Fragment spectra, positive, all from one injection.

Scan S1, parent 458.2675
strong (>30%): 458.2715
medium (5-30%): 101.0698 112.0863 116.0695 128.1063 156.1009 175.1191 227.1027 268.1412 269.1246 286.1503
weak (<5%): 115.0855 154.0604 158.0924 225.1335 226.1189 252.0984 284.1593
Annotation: C19H36N7O6+; most likely C19H35N7O6 as [M+H]+. No structure assigned. Retention time: 2.2 min.
Peak assignments: 458.2715 precursor; 284.1593 C13H22N3O4+; 175.1191 C6H15N4O2+; 158.0924 C6H12N3O2+; 156.1009 C8H14NO2+; 154.0604 C6H8N3O2+; 128.1063 C7H14NO+; 116.0695 C5H10NO2+; 115.0855 C5H11N2O+; 112.0863 C5H10N3+; 101.0698 C4H9N2O+

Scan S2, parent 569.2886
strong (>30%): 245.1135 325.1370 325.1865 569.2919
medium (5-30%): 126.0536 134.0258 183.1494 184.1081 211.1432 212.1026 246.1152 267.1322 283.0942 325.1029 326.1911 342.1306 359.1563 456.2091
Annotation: C25H41N6O9+; most likely C25H40N6O9 as [M+H]+. No structure assigned. Retention time: 3.7 min.
Peak assignments: 569.2919 precursor; 342.1306 C14H20N3O7+; 325.1029 C14H17N2O7+; 212.1026 C9H14N3O3+; 211.1432 C11H19N2O2+; 184.1081 C8H14N3O2+; 183.1494 C10H19N2O+; 126.0536 C6H8NO2+

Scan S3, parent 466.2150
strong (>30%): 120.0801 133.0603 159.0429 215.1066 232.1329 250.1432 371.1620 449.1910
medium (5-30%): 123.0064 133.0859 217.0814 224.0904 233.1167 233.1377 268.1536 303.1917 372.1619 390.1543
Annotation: C22H32N3O8+; most likely C22H31N3O8 as [M+H]+. No structure assigned. Retention time: 6.5 min.
Peak assignments: 449.1910 C22H29N2O8+; 390.1543 C20H24NO7+; 372.1619 C17H26NO8+; 371.1620 C20H23N2O5+; 268.1536 C14H22NO4+; 250.1432 C14H20NO3+; 233.1167 C14H17O3+; 232.1329 C14H18NO2+; 224.0904 C11H14NO4+; 217.0814 C8H13N2O5+; 215.1066 C14H15O2+; 159.0429 C10H7O2+; 133.0859 C6H13O3+; 133.0603 C4H9N2O3+; 120.0801 C8H10N+
Chance of each structure: 0.09 CC(=O)NC(CC(N)=O)C(O)C(O)C(=O)NC(CC(C)C)C1Cc2cccc(O)c2C(=O)O1 as [M+H]+; 0.06 CC(=O)NC1CC(=O)OC1C(O)C(=O)NC(CC(C)C)C1Cc2cccc(O)c2C(=O)O1 as [M+NH4]+; 0.85 not listed

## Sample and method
Organism or sample type: Photorhabdus or Xenorhabdus
Acquired on: impact
Preparation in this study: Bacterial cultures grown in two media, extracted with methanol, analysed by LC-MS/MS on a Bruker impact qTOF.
Sample: material: bacterial culture extract; method: Bruker impact qTOF LC-MS/MS; extract: methanol
Data set: PhotoXeno Thai screen
Accession: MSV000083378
